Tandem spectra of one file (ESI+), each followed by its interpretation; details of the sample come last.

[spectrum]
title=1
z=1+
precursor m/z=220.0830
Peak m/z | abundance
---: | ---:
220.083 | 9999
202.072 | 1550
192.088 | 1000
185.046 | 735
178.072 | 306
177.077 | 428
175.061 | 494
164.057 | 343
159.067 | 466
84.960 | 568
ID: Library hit: O=c1nc(N)[nH]c2ncc(C(=O)CC)nc12; C9H9N5O2; [M+H]+. Eluted at 1.5 min.
Peaks:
m/z 159.067 C8H7N4+ (loss of CH3NO2)
m/z 164.057 C6H6N5O+ from *c1cnc2[nH]c(N)nc(=O)c2n1
m/z 175.061 C8H7N4O+ (loss of CH3NO)
m/z 177.077 C8H9N4O+ (loss of HNCO)
m/z 178.072 C7H8N5O+ (loss of C2H2O)
m/z 185.046 C9H5N4O+ (loss of H2O + NH3)
m/z 192.088 C8H10N5O+ (loss of CO)
m/z 202.072 C9H8N5O+ (loss of H2O)
m/z 220.083 C9H10N5O2+ precursor

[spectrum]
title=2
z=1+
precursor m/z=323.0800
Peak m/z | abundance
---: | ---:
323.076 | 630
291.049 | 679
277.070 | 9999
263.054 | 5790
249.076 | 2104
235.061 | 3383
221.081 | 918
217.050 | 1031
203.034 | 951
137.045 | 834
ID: Unknown. Eluted at 1.6 min.

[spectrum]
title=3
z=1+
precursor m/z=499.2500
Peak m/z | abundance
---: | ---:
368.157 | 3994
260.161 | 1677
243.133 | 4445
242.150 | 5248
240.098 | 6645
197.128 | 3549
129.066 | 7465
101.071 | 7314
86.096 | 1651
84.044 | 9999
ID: Ion C21H35N6O8+, likely [M+H]+ of C21H34N6O8; structure open. Class: Polypeptides. Eluted at 1.6 min.
Peaks:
m/z 84.044 C4H6NO+
m/z 86.096 C5H12N+
m/z 101.071 C4H9N2O+
m/z 129.066 C5H9N2O2+
m/z 197.128 C10H17N2O2+
m/z 240.098 C10H14N3O4+
m/z 242.150 C11H20N3O3+
m/z 260.161 C11H22N3O4+
m/z 368.157 C15H22N5O6+ (loss of C6H13NO2)

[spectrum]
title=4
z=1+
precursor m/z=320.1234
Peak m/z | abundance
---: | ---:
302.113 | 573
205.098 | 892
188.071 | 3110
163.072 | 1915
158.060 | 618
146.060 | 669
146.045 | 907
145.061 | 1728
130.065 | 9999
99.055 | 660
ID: Level 3: related to the [M+H]+ ion of Indole-3-acetyl-L-aspartic acid, O=C(O)CC(NC(=O)Cc1c[nH]c2ccccc12)C(=O)O, with +CH3N (+29.0265 Da). Ion C15H18N3O5+, neutral C15H17N3O5. The scaffold is a hypothesis. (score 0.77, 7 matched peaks). Eluted at 1.6 min.
Peaks:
m/z 130.065 C9H8N+ (loss of C6H10N2O5)
m/z 145.061 C5H9N2O3+ (loss of C10H9NO2)
m/z 158.060 C10H8NO+ (loss of C5H10N2O4)
m/z 163.072 C5H11N2O4+ (loss of C10H7NO)
m/z 205.098 C11H13N2O2+ (loss of C4H5NO3)
m/z 302.113 C15H16N3O4+ (loss of H2O)

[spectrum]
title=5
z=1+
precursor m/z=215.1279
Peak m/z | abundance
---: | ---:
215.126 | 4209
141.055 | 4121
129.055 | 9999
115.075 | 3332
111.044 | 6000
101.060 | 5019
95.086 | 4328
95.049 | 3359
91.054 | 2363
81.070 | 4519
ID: Ion C11H19O4+, likely [M+H]+ of C11H18O4; structure open. Eluted at 1.7 min.
Peaks:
m/z 81.070 C6H9+ (loss of C5H10O4)
m/z 91.054 C7H7+ (loss of C4H12O4)
m/z 95.049 C6H7O+ (loss of C5H12O3)
m/z 95.086 C7H11+ (loss of C4H8O4)
m/z 101.060 C5H9O2+ (loss of C6H10O2)
m/z 111.044 C6H7O2+ (loss of C5H12O2)
m/z 115.075 C6H11O2+ (loss of C5H8O2)
m/z 129.055 C6H9O3+ (loss of C5H10O)
m/z 141.055 C7H9O3+ (loss of C4H10O)
m/z 215.126 C11H19O4+ precursor

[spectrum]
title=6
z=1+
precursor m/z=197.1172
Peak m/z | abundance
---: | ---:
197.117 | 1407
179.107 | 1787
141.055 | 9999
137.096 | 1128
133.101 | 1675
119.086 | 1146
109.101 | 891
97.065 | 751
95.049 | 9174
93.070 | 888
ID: Ion formula C11H17O3+; adduct and structure open. Eluted at 1.7 min.
Peaks:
m/z 93.070 C7H9+ (loss of C4H8O3)
m/z 95.049 C6H7O+ (loss of C5H10O2)
m/z 97.065 C6H9O+ (loss of C5H8O2)
m/z 109.101 C8H13+ (loss of C3H4O3)
m/z 119.086 C9H11+ (loss of C2H6O3)
m/z 133.101 C10H13+ (loss of CH2O2 + H2O)
m/z 137.096 C9H13O+ (loss of C2H4O2)
m/z 141.055 C7H9O3+ (loss of C4H8)
m/z 179.107 C11H15O2+ (loss of H2O)
m/z 197.117 C11H17O3+ precursor

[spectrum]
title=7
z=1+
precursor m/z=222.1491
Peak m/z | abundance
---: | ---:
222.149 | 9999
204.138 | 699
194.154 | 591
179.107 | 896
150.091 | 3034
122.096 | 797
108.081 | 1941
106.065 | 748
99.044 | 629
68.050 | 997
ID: Ion formula C13H20NO2+; adduct and structure open. Eluted at 1.7 min.
Peaks:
m/z 68.050 C4H6N+ (loss of C9H14O2)
m/z 99.044 C5H7O2+ (loss of C8H13N)
m/z 106.065 C7H8N+ (loss of C6H12O2)
m/z 108.081 C7H10N+ (loss of C6H10O2)
m/z 122.096 C8H12N+ (loss of C5H8O2)
m/z 150.091 C9H12NO+ (loss of C4H8O)
m/z 179.107 C11H15O2+ (loss of C2H5N)
m/z 194.154 C12H20NO+ (loss of CO)
m/z 204.138 C13H18NO+ (loss of H2O)
m/z 222.149 C13H20NO2+ precursor

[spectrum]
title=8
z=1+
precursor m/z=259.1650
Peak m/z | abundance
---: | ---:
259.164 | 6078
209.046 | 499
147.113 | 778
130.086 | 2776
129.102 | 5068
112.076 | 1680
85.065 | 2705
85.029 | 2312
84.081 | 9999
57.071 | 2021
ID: Ion C12H23N2O4+, likely [M+H]+ of C12H22N2O4; structure open. Class: Carboxylic acids and derivatives. Eluted at 1.7 min.
Peaks:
m/z 57.071 C4H9+
m/z 84.081 C5H10N+ (loss of C7H13NO4)
m/z 85.029 C4H5O2+ (loss of C8H18N2O2)
m/z 85.065 C5H9O+ (loss of C7H14N2O3)
m/z 112.076 C6H10NO+ (loss of C6H13NO3)
m/z 129.102 C6H13N2O+ (loss of C6H10O3)
m/z 130.086 C6H12NO2+ (loss of C6H11NO2)
m/z 147.113 C6H15N2O2+ (loss of C6H8O2)
m/z 259.164 C12H23N2O4+ precursor

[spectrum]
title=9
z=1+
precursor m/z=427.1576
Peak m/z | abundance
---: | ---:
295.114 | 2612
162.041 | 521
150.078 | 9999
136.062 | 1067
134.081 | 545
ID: Ion C16H23N6O8+, likely [M+H]+ of C16H22N6O8; structure open. Class: Purine nucleosides. Eluted at 1.7 min.
Possible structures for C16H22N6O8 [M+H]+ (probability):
COC(=O)C(NC(=O)Nc1ncnc2c1ncn2C1OC(CO)C(O)C1O)C(C)O (in silico) (0.15)
CCC(O)C(NC(=O)Nc1ncnc2c1ncn2C1OC(CO)C(O)C1O)C(=O)O (0.06)
CC(O)C(C(=O)O)N(C)C(=O)Nc1ncnc2c1ncn2C1OC(CO)C(O)C1O (in silico) (0.03)
not listed (0.76)
Peaks:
m/z 134.081 C5H12NO3+
m/z 136.062 C5H6N5+
m/z 150.078 C6H8N5+
m/z 162.041 C6H4N5O+

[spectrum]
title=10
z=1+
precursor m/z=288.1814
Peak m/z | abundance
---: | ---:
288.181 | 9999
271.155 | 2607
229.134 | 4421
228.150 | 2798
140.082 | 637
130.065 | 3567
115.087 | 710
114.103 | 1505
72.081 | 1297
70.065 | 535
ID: Ion C15H22N5O+, likely [M+H]+ of C15H21N5O; structure open. Class: Indoles and derivatives. Eluted at 1.8 min.
Possible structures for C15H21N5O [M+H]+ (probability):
NC(N)=NCCCCNC(=O)Cc1c[nH]c2ccccc12 (0.48)
not listed (0.52)
Peaks:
m/z 70.065 C4H8N+
m/z 72.081 C4H10N+
m/z 114.103 C5H12N3+ (loss of C10H10N2O)
m/z 115.087 C5H11N2O+ (loss of C10H11N3)
m/z 130.065 C9H8N+ (loss of C6H14N4O)
m/z 140.082 C6H10N3O+ (loss of C9H12N2)
m/z 228.150 C14H18N3+ (loss of CH4N2O)
m/z 229.134 C14H17N2O+ (loss of CH5N3)
m/z 271.155 C15H19N4O+ (loss of NH3)
m/z 288.181 C15H22N5O+ precursor

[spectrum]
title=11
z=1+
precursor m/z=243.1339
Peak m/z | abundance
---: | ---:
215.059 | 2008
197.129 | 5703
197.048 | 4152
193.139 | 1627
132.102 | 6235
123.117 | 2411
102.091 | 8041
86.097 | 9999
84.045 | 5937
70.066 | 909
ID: Ion formula C11H19N2O4+; adduct and structure open. Class: Carboxylic acids and derivatives. Eluted at 1.8 min.
Possible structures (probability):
Pyroglutamylleucine, CC(C)CC(NC(=O)C1CCC(=O)N1)C(=O)O as [M+H]+ (0.22)
CC(C)CC1NC(=O)C(CCC(=O)O)NC1=O as [M+H]+ (0.11)
Glu-Leu, CC(C)CC(NC(=O)C(N)CCC(=O)O)C(=O)O as [M+H-H2O]+ (0.06)
PyroglutamylIsoleucine, CCC(C)C(NC(=O)C1CCC(=O)N1)C(=O)O as [M+H]+ (0.04)
not listed (0.57)
Peaks:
m/z 70.066 C4H8N+ (loss of C7H11NO4)
m/z 84.045 C4H6NO+ (loss of C7H13NO3)
m/z 86.097 C5H12N+ (loss of C6H7NO4)
m/z 102.091 C5H12NO+ (loss of C6H7NO3)
m/z 123.117 C9H15+ (loss of C2H4N2O4)
m/z 132.102 C6H14NO2+ (loss of C5H5NO2)
m/z 197.129 C10H17N2O2+ (loss of CH2O2)

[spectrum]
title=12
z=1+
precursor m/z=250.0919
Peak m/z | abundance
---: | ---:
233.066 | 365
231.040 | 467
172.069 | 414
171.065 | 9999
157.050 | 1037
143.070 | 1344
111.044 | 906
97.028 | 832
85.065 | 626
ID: Ion C9H16NO7+, likely [M+NH4]+ of C9H12O7; structure open. Eluted at 1.8 min.
Peaks:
m/z 85.065 C5H9O+ (loss of C4H7NO6)
m/z 97.028 C5H5O2+ (loss of C4H11NO5)
m/z 111.044 C6H7O2+ (loss of C3H9NO5)
m/z 143.070 C7H11O3+ (loss of C2H5NO4)
m/z 157.050 C7H9O4+ (loss of C2H7NO3)
m/z 171.065 C8H11O4+ (loss of CH5NO3)

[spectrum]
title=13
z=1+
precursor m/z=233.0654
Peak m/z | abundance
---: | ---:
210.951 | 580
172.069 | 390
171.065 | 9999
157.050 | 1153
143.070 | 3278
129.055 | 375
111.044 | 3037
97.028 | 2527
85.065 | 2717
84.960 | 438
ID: Ion C9H13O7+, likely [M+H]+ of C9H12O7; structure open. Eluted at 1.8 min.
Possible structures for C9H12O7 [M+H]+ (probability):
Lyngbyacarbonate, COC(=O)CC1(CC(=O)OC)COC(=O)O1 (0.35)
not listed (0.65)
Peaks:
m/z 85.065 C5H9O+ (loss of C4H4O6)
m/z 97.028 C5H5O2+ (loss of C4H8O5)
m/z 111.044 C6H7O2+ (loss of C3H6O5)
m/z 143.070 C7H11O3+ (loss of C2H2O4)
m/z 157.050 C7H9O4+ (loss of C2H4O3)
m/z 171.065 C8H11O4+ (loss of CH2O3)

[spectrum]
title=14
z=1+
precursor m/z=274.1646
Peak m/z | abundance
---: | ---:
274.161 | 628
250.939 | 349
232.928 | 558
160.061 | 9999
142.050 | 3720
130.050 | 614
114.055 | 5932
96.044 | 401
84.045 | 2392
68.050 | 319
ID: Ion C13H24NO5+, likely [M+H]+ of C13H23NO5; structure open. Class: Carboxylic acids and derivatives. Eluted at 1.9 min.
Possible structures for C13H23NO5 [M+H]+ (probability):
CCCCCC(=O)CC(NCCCC(=O)O)C(=O)O (in silico) (0.21)
not listed (0.79)
Peaks:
m/z 84.045 C4H6NO+ (loss of C9H18O4)
m/z 96.044 C5H6NO+ (loss of C8H18O4)
m/z 114.055 C5H8NO2+ (loss of C8H16O3)
m/z 130.050 C5H8NO3+ (loss of C8H16O2)
m/z 142.050 C6H8NO3+ (loss of C7H16O2)
m/z 160.061 C6H10NO4+ (loss of C7H14O)

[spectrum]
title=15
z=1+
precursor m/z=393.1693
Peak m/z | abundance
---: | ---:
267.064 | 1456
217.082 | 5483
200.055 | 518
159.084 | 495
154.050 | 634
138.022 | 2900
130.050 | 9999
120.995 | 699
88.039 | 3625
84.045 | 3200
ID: Ion C16H29N2O7S+, likely [M+H]+ of C16H28N2O7S; structure open. Class: Carboxylic acids and derivatives. Eluted at 2.0 min.
Peaks:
m/z 84.045 C4H6NO+
m/z 88.039 C3H6NO2+
m/z 120.995 C3H5O3S+
m/z 130.050 C5H8NO3+
m/z 138.022 C3H8NO3S+
m/z 154.050 C7H8NO3+
m/z 159.084 C8H15OS+
m/z 200.055 C8H10NO5+ (loss of C8H19NO2S)
m/z 217.082 C8H13N2O5+ (loss of C8H16O2S)
m/z 267.064 C8H15N2O6S+ (loss of C8H14O)

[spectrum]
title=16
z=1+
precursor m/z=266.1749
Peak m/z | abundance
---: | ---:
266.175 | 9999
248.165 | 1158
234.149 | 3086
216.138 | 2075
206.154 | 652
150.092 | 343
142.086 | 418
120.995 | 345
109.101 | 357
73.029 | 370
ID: Ion formula C15H24NO3+; adduct and structure open. Eluted at 2.0 min.
Peaks:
m/z 73.029 C3H5O2+ (loss of C12H19NO)
m/z 109.101 C8H13+ (loss of C7H11NO3)
m/z 142.086 C7H12NO2+ (loss of C8H12O)
m/z 150.092 C9H12NO+ (loss of C6H12O2)
m/z 206.154 C13H20NO+ (loss of C2H4O2)
m/z 216.138 C14H18NO+ (loss of CH6O2)
m/z 234.149 C14H20NO2+ (loss of CH4O)
m/z 248.165 C15H22NO2+ (loss of H2O)
m/z 266.175 C15H24NO3+ precursor

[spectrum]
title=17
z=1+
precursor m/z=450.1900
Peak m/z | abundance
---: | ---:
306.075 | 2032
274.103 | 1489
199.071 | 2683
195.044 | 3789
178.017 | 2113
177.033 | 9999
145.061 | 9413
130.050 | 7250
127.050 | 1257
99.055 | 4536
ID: Ion C18H32N3O8S+, likely [M+H]+ of C18H31N3O8S; structure open. Class: Carboxylic acids and derivatives. Eluted at 2.0 min.
Peaks:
m/z 99.055 C4H7N2O+
m/z 127.050 C5H7N2O2+
m/z 130.050 C5H8NO3+
m/z 145.061 C5H9N2O3+
m/z 178.017 C5H8NO4S+
m/z 199.071 C8H11N2O4+
m/z 274.103 C10H16N3O6+ (loss of C8H16O2S)
m/z 306.075 C10H16N3O6S+ (loss of C8H16O2)

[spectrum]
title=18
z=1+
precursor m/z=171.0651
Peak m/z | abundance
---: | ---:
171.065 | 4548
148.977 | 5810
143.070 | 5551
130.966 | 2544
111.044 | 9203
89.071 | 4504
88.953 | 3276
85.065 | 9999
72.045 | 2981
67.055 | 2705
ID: Ion formula C8H11O4+; adduct and structure open. Possibly formed in the source. Eluted at 2.1 min.
Peaks:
m/z 67.055 C5H7+ (loss of C3H4O4)
m/z 85.065 C5H9O+ (loss of C3H2O3)
m/z 111.044 C6H7O2+ (loss of C2H4O2)
m/z 143.070 C7H11O3+ (loss of CO)
m/z 171.065 C8H11O4+ precursor

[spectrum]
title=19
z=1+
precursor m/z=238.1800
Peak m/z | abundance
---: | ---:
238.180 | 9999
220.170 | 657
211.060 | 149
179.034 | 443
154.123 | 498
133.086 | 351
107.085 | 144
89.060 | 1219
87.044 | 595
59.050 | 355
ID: Ion formula C14H24NO2+; adduct and structure open. Eluted at 2.1 min.
Peaks:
m/z 59.050 C3H7O+ (loss of C11H17NO)
m/z 87.044 C4H7O2+ (loss of C10H17N)
m/z 107.085 C8H11+ (loss of C6H13NO2)
m/z 154.123 C9H16NO+ (loss of C5H8O)
m/z 220.170 C14H22NO+ (loss of H2O)
m/z 238.180 C14H24NO2+ precursor

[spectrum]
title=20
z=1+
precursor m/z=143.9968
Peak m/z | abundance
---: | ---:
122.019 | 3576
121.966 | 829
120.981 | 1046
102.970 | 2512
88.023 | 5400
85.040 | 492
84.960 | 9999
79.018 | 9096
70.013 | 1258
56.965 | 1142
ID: No annotation. Eluted at 2.1 min.

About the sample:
Source given for the study: environmental samples
Instrument: Q Exactive
Study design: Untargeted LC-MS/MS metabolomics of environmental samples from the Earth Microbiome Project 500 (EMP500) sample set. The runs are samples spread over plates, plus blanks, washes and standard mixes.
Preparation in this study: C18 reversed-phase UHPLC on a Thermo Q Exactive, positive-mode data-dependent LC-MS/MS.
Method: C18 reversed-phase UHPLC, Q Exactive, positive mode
Data set: EMP 500 Metabolomics
